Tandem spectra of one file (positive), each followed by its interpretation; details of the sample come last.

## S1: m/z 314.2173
strong (>30%): 297.1907 [C13H29O7+] 133.0861 [C6H13O3+] 103.0758 [C5H11O2+] 89.0603 [C4H9O2+]
medium (5-30%): 279.1227 177.1122 147.1017 [C7H15O3+]
Call: Ion C13H32NO7+, likely [M+NH4]+ of C13H28O7; structure open. (p = 0.99). Retention time: 3.6 min.
Possible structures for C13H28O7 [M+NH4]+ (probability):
- hexaethylene glycol monomethyl ether, COCCOCCOCCOCCOCCOCCO (0.46)
- not listed (0.54)

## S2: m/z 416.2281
strong (>30%): 416.2279 [C20H34NO8+ precursor] 216.1232 [C10H18NO4+] 202.1075 [C9H16NO4+] 123.1171 [C9H15+]
medium (5-30%): 242.1389 [C12H20NO4+] 159.0652 [C7H11O4+] 145.0496 [C6H9O4+] 115.0393 [C5H7O3+] 102.0919 [C5H12NO+] 99.0446 [C5H7O2+] 84.0814 [C5H10N+] 81.0705 [C6H9+] 80.9485
Call: Ion C20H34NO8+, likely [M+H]+ of C20H33NO8; structure open. (p = 0.94). Retention time: 0.7 min.

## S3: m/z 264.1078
strong (>30%): 229.0708 [C10H13O6+] 211.0603 [C10H11O5+] 201.0758 [C9H13O5+] 183.0654 [C9H11O4+] 169.0495 [C8H9O4+] 165.0546 [C9H9O3+] 143.0704 [C7H11O3+] 141.0548 [C7H9O3+] 129.0549 [C6H9O3+] 125.0599 [C7H9O2+] 111.0444 [C6H7O2+] 99.0445 [C5H7O2+]
medium (5-30%): 247.0818 [C10H15O7+] 193.0493 [C10H9O4+] 187.0602 [C8H11O5+] 157.0495 [C7H9O4+] 151.0390 [C8H7O3+] 137.0598 [C8H9O2+] 123.0442 [C7H7O2+] 113.0600 [C6H9O2+] 97.0653 [C6H9O+] 83.0498 [C5H7O+]
Call: Ion C10H18NO7+, likely [M+NH4]+ of C10H14O7; structure open. (p = 0.98). Retention time: 1.0 min.

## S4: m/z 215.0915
strong (>30%): 197.0809 [C10H13O4+] 179.0703 [C10H11O3+] 169.0860 [C9H13O3+] 151.0754 [C9H11O2+] 137.0598 [C8H9O2+] 109.0651 [C7H9O+]
medium (5-30%): 215.0918 [C10H15O5+ precursor] 155.0703 [C8H11O3+] 133.0650 [C9H9O+] 127.0755 [C7H11O2+] 123.0807 113.0601 [C6H9O2+] 107.0859 [C8H11+] 105.0703 [C8H9+] 99.0445 [C5H7O2+] 97.0652 [C6H9O+] 95.0860 [C7H11+] 95.0496 [C6H7O+] 93.0704 [C7H9+] 85.0279 [C4H5O2+] 81.0694 [C6H9+] 79.0538 [C6H7+]
Call: Ion C10H15O5+, likely [M+H]+ of C10H14O5; structure open. (p = 0.90). Retention time: 2.9 min.

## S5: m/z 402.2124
strong (>30%): 402.2125 [C19H32NO8+ precursor] 202.1075 [C9H16NO4+]
medium (5-30%): 145.0497 [C6H9O4+] 123.1171 [C9H15+] 103.0395 [C4H7O3+] 84.0814 [C5H10N+] 81.0705 [C6H9+]
weak (<5%): 228.1232 [C11H18NO4+] 162.0762 [C6H12NO4+] 102.0918 [C5H12NO+] 89.0603 [C4H9O2+]
Call: The ion is C19H32NO8+. (p = 0.98). Retention time: 3.2 min.

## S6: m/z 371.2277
strong (>30%): 133.0862 [C6H13O3+] 89.0603 [C4H9O2+]
medium (5-30%): 177.1124 [C8H17O4+] 87.0447 [C4H7O2+]
Call: The ion is C16H35O9+. (p = 0.99). Retention time: 3.5 min.

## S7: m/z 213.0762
strong (>30%): 167.0704 [C9H11O3+] 153.0547 [C8H9O3+] 149.0599 [C9H9O2+] 121.0651 [C8H9O+]
medium (5-30%): 213.0747 [C10H13O5+ precursor] 195.1017 195.0652 [C10H11O4+] 177.0911 153.0909 149.0962 139.0755 [C8H11O2+] 135.0805 [C9H11O+] 125.0600 [C7H9O2+] 123.0806 111.0444 [C6H7O2+] 109.0652 [C7H9O+] 107.0859 [C8H11+] 107.0495 [C7H7O+] 99.0445 [C5H7O2+] 97.0652 [C6H9O+] 95.0497 [C6H7O+] 93.0704 [C7H9+]
Call: The ion is C10H13O5+. (p = 1.00). Retention time: 1.9 min.

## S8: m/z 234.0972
strong (>30%): 217.0709 [C9H13O6+] 199.0968 199.0601 [C9H11O5+] 181.0858 181.0498 [C9H9O4+] 171.0653 [C8H11O4+] 157.0497 [C7H9O4+] 153.0547 [C8H9O3+] 113.0600 [C6H9O2+]
medium (5-30%): 210.9502 163.0757 155.0704 [C8H11O3+] 153.0907 139.0756 [C8H11O2+] 139.0390 [C7H7O3+] 137.0604 [C8H9O2+] 135.0806 125.0599 [C7H9O2+] 111.0444 [C6H7O2+] 109.0653 [C7H9O+] 99.0445 [C5H7O2+] 95.0499 [C6H7O+]
Call: Ion C9H16NO6+, likely [M+NH4]+ of C9H12O6; structure open. (p = 0.98). Retention time: 1.5 min.

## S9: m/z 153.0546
strong (>30%): 153.0547 [C8H9O3+ precursor] 125.0599 [C7H9O2+] 111.0444 [C6H7O2+] 107.0496 [C7H7O+] 97.0653 [C6H9O+] 95.0497 [C6H7O+]
medium (5-30%): 143.0704 135.0806 135.0443 [C8H7O2+] 125.0961 111.0808 109.0652 [C7H9O+] 107.0859 93.0704 83.0497 [C5H7O+] 81.0705 [C6H9+] 79.0549 [C6H7+]
weak (<5%): 91.0547 [C7H7+]
Call: The ion is C8H9O3+. (p = 1.00). Retention time: 2.3 min.

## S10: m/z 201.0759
strong (>30%): 183.0654 [C9H11O4+] 165.0547 [C9H9O3+] 155.0703 [C8H11O3+] 141.0547 [C7H9O3+] 137.0598 [C8H9O2+] 109.0652 [C7H9O+] 99.0445 [C5H7O2+] 95.0496 [C6H7O+]
medium (5-30%): 201.0755 [C9H13O5+ precursor] 183.1015 165.0912 137.0960 127.0756 [C7H11O2+] 123.0806 123.0443 [C7H7O2+] 119.0858 113.0600 [C6H9O2+] 101.0238 [C4H5O3+] 95.0860 [C7H11+] 93.0703 [C7H9+] 85.0290 [C4H5O2+] 81.0705 [C6H9+]
Call: The ion is C9H13O5+. (p = 0.98). Retention time: 1.6 min.

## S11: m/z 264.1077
strong (>30%): 229.0709 [C10H13O6+] 211.0605 [C10H11O5+] 183.0653 [C9H11O4+] 169.0496 [C8H9O4+] 165.0546 [C9H9O3+] 143.0704 [C7H11O3+] 141.0547 [C7H9O3+] 129.0548 [C6H9O3+] 125.0600 [C7H9O2+] 123.0444 [C7H7O2+] 111.0444 [C6H7O2+] 99.0445 [C5H7O2+] 97.0652 [C6H9O+]
medium (5-30%): 247.0811 [C10H15O7+] 201.0759 [C9H13O5+] 187.0605 [C8H11O5+] 155.0700 [C8H11O3+] 151.0388 [C8H7O3+] 137.0599 [C8H9O2+] 115.0393 [C5H7O3+] 113.0603 [C6H9O2+] 83.0497 [C5H7O+]
Call: Ion C10H18NO7+, likely [M+NH4]+ of C10H14O7; structure open. (p = 0.98). Retention time: 1.8 min.

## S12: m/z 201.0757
strong (>30%): 155.0703 [C8H11O3+] 141.0546 [C7H9O3+] 137.0598 [C8H9O2+] 109.0651 [C7H9O+] 99.0445 [C5H7O2+] 95.0496 [C6H7O+] 85.0290 [C4H5O2+]
medium (5-30%): 183.1017 183.0654 [C9H11O4+] 165.0911 165.0547 [C9H9O3+] 137.0960 127.0756 [C7H11O2+] 123.0807 123.0443 [C7H7O2+] 119.0858 113.0600 [C6H9O2+] 97.0652 [C6H9O+] 95.0860 [C7H11+] 93.0704 [C7H9+] 83.0498 [C5H7O+] 81.0705 [C6H9+]
Call: The ion is C9H13O5+. (p = 0.98). Retention time: 2.2 min.

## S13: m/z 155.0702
strong (>30%): 127.0756 [C7H11O2+] 109.0652 [C7H9O+] 95.0497 [C6H7O+] 85.0654 [C5H9O+] 81.0705 [C6H9+]
medium (5-30%): 155.0704 [C8H11O3+ precursor] 137.0598 113.9640 113.0601 [C6H9O2+] 109.1016 95.0860 93.0704 [C7H9+] 83.0498 [C5H7O+] 79.0549 [C6H7+]
weak (<5%): 111.0445 [C6H7O2+] 99.0445 97.0652 [C6H9O+] 91.0548
Call: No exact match. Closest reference: 4-hydroxyphenylacetic acid, O=C(O)Cc1ccc(O)cc1 ([M+H]+ 153.0546), shifted by +2.0157 (+H2). Ion C8H11O3+, neutral C8H10O3. The link is tentative. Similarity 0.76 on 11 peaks. Co-elutes with S10, which gives this ion as a fragment: possibly formed in the source. Retention time: 1.6 min.

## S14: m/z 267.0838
strong (>30%): 267.0840 [C11H16NaO6+ precursor]
medium (5-30%): 249.0741 [C11H14NaO5+]
weak (<5%): 249.1485 249.1123 231.1378 221.1177 221.0800 [C10H14NaO4+] 207.1013 207.0645 189.1279 189.0914 161.0962 151.0756 [C9H11O2+] 137.0598 [C8H9O2+] 109.1017 [C8H13+] 109.0651 [C7H9O+] 107.0860 [C8H11+] 105.0704 [C8H9+] 95.0858 [C7H11+] 95.0497 [C6H7O+] 93.0704 [C7H9+] 81.0705 [C6H9+]
Call: The ion is C11H16NaO6+. (p = 0.91). Retention time: 1.4 min.

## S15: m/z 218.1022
strong (>30%): 201.0759 [C9H13O5+] 183.0654 [C9H11O4+] 155.0703 [C8H11O3+] 99.0445 [C5H7O2+] 85.0290 [C4H5O2+]
medium (5-30%): 183.1014 165.0913 165.0547 [C9H9O3+] 141.0547 [C7H9O3+] 137.0961 137.0598 [C8H9O2+] 123.0807 123.0444 [C7H7O2+] 119.0858 113.0600 [C6H9O2+] 109.0651 [C7H9O+] 101.0237 [C4H5O3+] 95.0860 [C7H11+] 95.0496 [C6H7O+] 93.0705 [C7H9+] 83.0497 [C5H7O+] 81.0705 [C6H9+]
Call: Ion C9H16NO5+, likely [M+NH4]+ of C9H12O5; structure open. (p = 0.99). Retention time: 2.1 min.

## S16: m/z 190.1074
strong (>30%): 173.0810 [C8H13O4+] 155.0703 [C8H11O3+] 137.0598 [C8H9O2+] 127.0756 [C7H11O2+]
medium (5-30%): 109.0651 [C7H9O+] 85.0654 [C5H9O+] 81.0705 [C6H9+]
weak (<5%): 149.0235
Call: The ion is C8H16NO4+. (p = 1.00). Retention time: 2.7 min.

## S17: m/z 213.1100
strong (>30%): 213.1096 [C9H18NaO4+ precursor]
medium (5-30%): 195.1016 177.0911 167.1068 167.0704 153.0911 [C9H13O2+] 153.0547 149.0962 149.0599 139.0755 [C8H11O2+] 137.0599 135.0806 [C9H11O+] 125.0600 [C7H9O2+] 121.0651 [C8H9O+] 111.0444 [C6H7O2+] 109.0652 [C7H9O+] 107.0859 [C8H11+] 99.0445 [C5H7O2+] 97.0653 [C6H9O+] 95.0497 [C6H7O+] 93.0704 [C7H9+] 91.0548 [C7H7+]
Call: The ion is C9H18NaO4+. Another ion of the same compound would help confirm this. (p = 0.91). Retention time: 3.0 min.

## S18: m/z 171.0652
strong (>30%): 153.0547 [C8H9O3+] 125.0599 [C7H9O2+] 111.0444 [C6H7O2+] 97.0653 [C6H9O+]
medium (5-30%): 171.0648 [C8H11O4+ precursor] 154.1590 153.0910 143.0701 135.0805 135.0443 [C8H7O2+] 125.0963 111.0808 109.0651 [C7H9O+] 107.0859 107.0496 [C7H7O+] 99.0445 95.0497 [C6H7O+] 93.0704 [C7H9+] 83.0862 [C6H11+] 83.0498 [C5H7O+] 81.0705 [C6H9+] 79.0549 [C6H7+]
Call: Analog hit: Hydroxyphenyllactic acid | O=C(O)C(O)Cc1ccc(O)cc1 | [M+H]+ | delta -12.0000 | -C. That gives C8H10O4 ([M+H]+). The formula is firmer than the structure. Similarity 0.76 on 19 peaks. Retention time: 0.9 min.

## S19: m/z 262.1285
strong (>30%): 227.0915 [C11H15O5+] 209.0809 [C11H13O4+] 181.0860 [C10H13O3+] 167.0704 [C9H11O3+]
medium (5-30%): 245.1020 [C11H17O6+] 199.0967 [C10H15O4+] 191.0703 [C11H11O3+] 185.0811 [C9H13O4+] 169.0859 [C9H13O3+] 163.0754 [C10H11O2+] 153.0910 [C9H13O2+] 149.0599 [C9H9O2+] 139.0754 [C8H11O2+] 135.0806 [C9H11O+] 129.0548 [C6H9O3+] 127.0755 [C7H11O2+] 125.0600 [C7H9O2+] 121.0650 [C8H9O+] 111.0444 [C6H7O2+] 109.0652 [C7H9O+] 101.0602 [C5H9O2+] 99.0445 [C5H7O2+]
Call: Ion C11H20NO6+, likely [M+NH4]+ of C11H16O6; structure open. (p = 0.99). Retention time: 3.1 min.

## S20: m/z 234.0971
strong (>30%): 217.0707 [C9H13O6+] 210.9507 199.0970 199.0603 [C9H11O5+] 181.0860 181.0498 [C9H9O4+] 171.0654 [C8H11O4+] 157.0498 [C7H9O4+] 153.0548 [C8H9O3+] 111.0445 [C6H7O2+]
medium (5-30%): 228.9615 155.0703 [C8H11O3+] 139.0754 [C8H11O2+] 139.0391 [C7H7O3+] 137.0595 [C8H9O2+] 135.0804 125.0600 [C7H9O2+] 113.0601 [C6H9O2+] 109.0650 [C7H9O+] 99.0445 [C5H7O2+] 95.0497 [C6H7O+] 84.9604
Call: Ion C9H16NO6+, likely [M+NH4]+ of C9H12O6; structure open. (p = 0.98). Retention time: 1.1 min.

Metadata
Species named by the depositors: Lingulodinium
Mass spectrometer: Q Exactive
Material: sea spray aerosol (PPL extracted)
Setting: coastal pier, red tide bloom
Method: positive mode
Dataset: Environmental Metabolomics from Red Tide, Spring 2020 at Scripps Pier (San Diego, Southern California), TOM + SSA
